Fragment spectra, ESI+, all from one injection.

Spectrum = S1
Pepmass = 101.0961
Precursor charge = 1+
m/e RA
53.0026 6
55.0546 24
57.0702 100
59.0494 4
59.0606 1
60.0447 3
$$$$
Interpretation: C6H13O+; most likely C6H12O as [M+H]+. No structure assigned. Class: Organooxygen compounds. It comes off at 1244 s.
Ranked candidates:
  n-Butyl vinyl ether, C=COCCCC as [M+H]+ (0.16)
  2-Butoxyethanol, CCCCOCCO as [M+H-H2O]+ (0.04)
  1-ethenoxy-2-methylpropane, C=COCC(C)C as [M+H]+ (0.04)
  3-methylpentanal, CCC(C)CC=O as [M+H]+ (0.03)
  3,3-Dimethylbutyraldehyde, CC(C)(C)CC=O as [M+H]+ (0.03)
  something else (0.70)
Fragment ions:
  m/z 55.0546 C4H7+ (C2H6O lost)
  m/z 57.0702 C4H9+ (C2H4O lost)
  m/z 59.0494 C3H7O+ (C3H6 lost)

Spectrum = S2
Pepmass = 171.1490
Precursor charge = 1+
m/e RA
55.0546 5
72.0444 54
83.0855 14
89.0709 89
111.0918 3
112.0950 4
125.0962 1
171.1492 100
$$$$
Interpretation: C9H19N2O+; most likely C9H18N2O as [M+H]+. No structure assigned. It comes off at 1244 s.
Ranked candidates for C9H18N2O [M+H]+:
  3-Cyclohexyl-1,1-dimethylurea, CN(C)C(=O)NC1CCCCC1 (0.28)
  something else (0.72)
Fragment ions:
  m/z 55.0546 C4H7+
  m/z 72.0444 C3H6NO+ (C6H13N lost)
  m/z 83.0855 C6H11+ (C3H8N2O lost)
  m/z 89.0709 C3H9N2O+ (C6H10 lost)
  m/z 171.1492 C9H19N2O+ (precursor)

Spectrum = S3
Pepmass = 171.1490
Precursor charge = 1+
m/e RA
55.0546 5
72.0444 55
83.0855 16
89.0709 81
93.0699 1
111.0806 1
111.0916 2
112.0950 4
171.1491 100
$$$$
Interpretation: C9H19N2O+; most likely C9H18N2O as [M+H]+. No structure assigned. It comes off at 1229 s.
Ranked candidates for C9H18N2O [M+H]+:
  3-Cyclohexyl-1,1-dimethylurea, CN(C)C(=O)NC1CCCCC1 (0.28)
  something else (0.72)
Fragment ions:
  m/z 55.0546 C4H7+
  m/z 72.0444 C3H6NO+ (C6H13N lost)
  m/z 83.0855 C6H11+ (C3H8N2O lost)
  m/z 89.0709 C3H9N2O+ (C6H10 lost)
  m/z 171.1491 C9H19N2O+ (precursor)

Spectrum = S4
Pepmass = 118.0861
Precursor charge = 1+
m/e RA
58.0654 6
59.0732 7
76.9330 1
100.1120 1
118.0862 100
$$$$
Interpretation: The ion is C5H12NO2+. It comes off at 1225 s.
Fragment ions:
  m/z 58.0654 C3H8N+ (C2H4O2 lost)
  m/z 118.0862 C5H12NO2+ (precursor)

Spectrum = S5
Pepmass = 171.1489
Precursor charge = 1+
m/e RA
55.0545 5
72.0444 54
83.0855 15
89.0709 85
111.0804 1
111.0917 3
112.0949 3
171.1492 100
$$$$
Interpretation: C9H19N2O+; most likely C9H18N2O as [M+H]+. No structure assigned. It comes off at 1222 s.
Ranked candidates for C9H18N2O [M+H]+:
  3-Cyclohexyl-1,1-dimethylurea, CN(C)C(=O)NC1CCCCC1 (0.28)
  something else (0.72)
Fragment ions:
  m/z 55.0545 C4H7+
  m/z 72.0444 C3H6NO+ (C6H13N lost)
  m/z 83.0855 C6H11+ (C3H8N2O lost)
  m/z 89.0709 C3H9N2O+ (C6H10 lost)
  m/z 171.1492 C9H19N2O+ (precursor)

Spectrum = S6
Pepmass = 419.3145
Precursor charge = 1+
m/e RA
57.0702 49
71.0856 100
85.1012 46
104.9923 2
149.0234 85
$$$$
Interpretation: Formula C26H42O4 ([M+H]+), rings plus double bonds: 6. No structure assigned. It comes off at 1234 s.
Fragment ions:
  m/z 57.0702 C4H9+
  m/z 71.0856 C5H11+
  m/z 85.1012 C6H13+
  m/z 149.0234 C8H5O3+

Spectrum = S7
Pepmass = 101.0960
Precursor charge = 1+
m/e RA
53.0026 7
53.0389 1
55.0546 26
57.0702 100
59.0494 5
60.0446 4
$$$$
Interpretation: C6H13O+; most likely C6H12O as [M+H]+. No structure assigned. Class: Organooxygen compounds. It comes off at 1237 s.
Ranked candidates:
  n-Butyl vinyl ether, C=COCCCC as [M+H]+ (0.16)
  2-Butoxyethanol, CCCCOCCO as [M+H-H2O]+ (0.04)
  1-ethenoxy-2-methylpropane, C=COCC(C)C as [M+H]+ (0.04)
  3-methylpentanal, CCC(C)CC=O as [M+H]+ (0.03)
  3,3-Dimethylbutyraldehyde, CC(C)(C)CC=O as [M+H]+ (0.03)
  something else (0.70)
Fragment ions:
  m/z 55.0546 C4H7+ (C2H6O lost)
  m/z 57.0702 C4H9+ (C2H4O lost)
  m/z 59.0494 C3H7O+ (C3H6 lost)

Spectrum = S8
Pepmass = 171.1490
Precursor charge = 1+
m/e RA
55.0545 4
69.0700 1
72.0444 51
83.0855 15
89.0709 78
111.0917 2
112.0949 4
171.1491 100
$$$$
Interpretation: C9H19N2O+; most likely C9H18N2O as [M+H]+. No structure assigned. It comes off at 1237 s.
Ranked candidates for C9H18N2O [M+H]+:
  3-Cyclohexyl-1,1-dimethylurea, CN(C)C(=O)NC1CCCCC1 (0.28)
  something else (0.72)
Fragment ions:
  m/z 55.0545 C4H7+
  m/z 72.0444 C3H6NO+ (C6H13N lost)
  m/z 83.0855 C6H11+ (C3H8N2O lost)
  m/z 89.0709 C3H9N2O+ (C6H10 lost)
  m/z 171.1491 C9H19N2O+ (precursor)

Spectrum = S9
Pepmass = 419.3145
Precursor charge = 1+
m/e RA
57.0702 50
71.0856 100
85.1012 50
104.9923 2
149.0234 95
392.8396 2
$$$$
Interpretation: Formula only (level 4): C26H42O4, [M+H]+. It comes off at 1227 s.
Fragment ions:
  m/z 57.0702 C4H9+
  m/z 71.0856 C5H11+
  m/z 85.1012 C6H13+
  m/z 149.0234 C8H5O3+

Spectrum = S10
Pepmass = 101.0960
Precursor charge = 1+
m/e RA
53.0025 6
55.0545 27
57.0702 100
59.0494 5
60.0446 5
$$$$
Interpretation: C6H13O+; most likely C6H12O as [M+H]+. No structure assigned. Class: Organooxygen compounds. It comes off at 1229 s.
Ranked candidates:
  n-Butyl vinyl ether, C=COCCCC as [M+H]+ (0.16)
  2-Butoxyethanol, CCCCOCCO as [M+H-H2O]+ (0.04)
  1-ethenoxy-2-methylpropane, C=COCC(C)C as [M+H]+ (0.04)
  3-methylpentanal, CCC(C)CC=O as [M+H]+ (0.03)
  3,3-Dimethylbutyraldehyde, CC(C)(C)CC=O as [M+H]+ (0.03)
  something else (0.70)
Fragment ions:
  m/z 55.0545 C4H7+ (C2H6O lost)
  m/z 57.0702 C4H9+ (C2H4O lost)
  m/z 59.0494 C3H7O+ (C3H6 lost)

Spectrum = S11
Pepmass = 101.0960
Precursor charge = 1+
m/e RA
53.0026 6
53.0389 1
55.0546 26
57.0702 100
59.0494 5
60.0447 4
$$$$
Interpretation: C6H13O+; most likely C6H12O as [M+H]+. No structure assigned. Class: Organooxygen compounds. It comes off at 1222 s.
Ranked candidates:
  n-Butyl vinyl ether, C=COCCCC as [M+H]+ (0.16)
  2-Butoxyethanol, CCCCOCCO as [M+H-H2O]+ (0.04)
  1-ethenoxy-2-methylpropane, C=COCC(C)C as [M+H]+ (0.04)
  3-methylpentanal, CCC(C)CC=O as [M+H]+ (0.03)
  3,3-Dimethylbutyraldehyde, CC(C)(C)CC=O as [M+H]+ (0.03)
  something else (0.70)
Fragment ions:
  m/z 55.0546 C4H7+ (C2H6O lost)
  m/z 57.0702 C4H9+ (C2H4O lost)
  m/z 59.0494 C3H7O+ (C3H6 lost)

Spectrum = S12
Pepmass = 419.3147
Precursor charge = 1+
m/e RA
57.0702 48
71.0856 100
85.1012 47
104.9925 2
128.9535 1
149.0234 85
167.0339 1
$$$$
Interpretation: Ion C26H43O4+; neutral C26H42O4, RDBE 6; structure open. It comes off at 1242 s.
Fragment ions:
  m/z 57.0702 C4H9+
  m/z 71.0856 C5H11+
  m/z 85.1012 C6H13+
  m/z 149.0234 C8H5O3+

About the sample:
Acquired on: Thermo Exactive Plus Orbitrap
Sample: run type: blank; method: HILIC, positive mode
Title: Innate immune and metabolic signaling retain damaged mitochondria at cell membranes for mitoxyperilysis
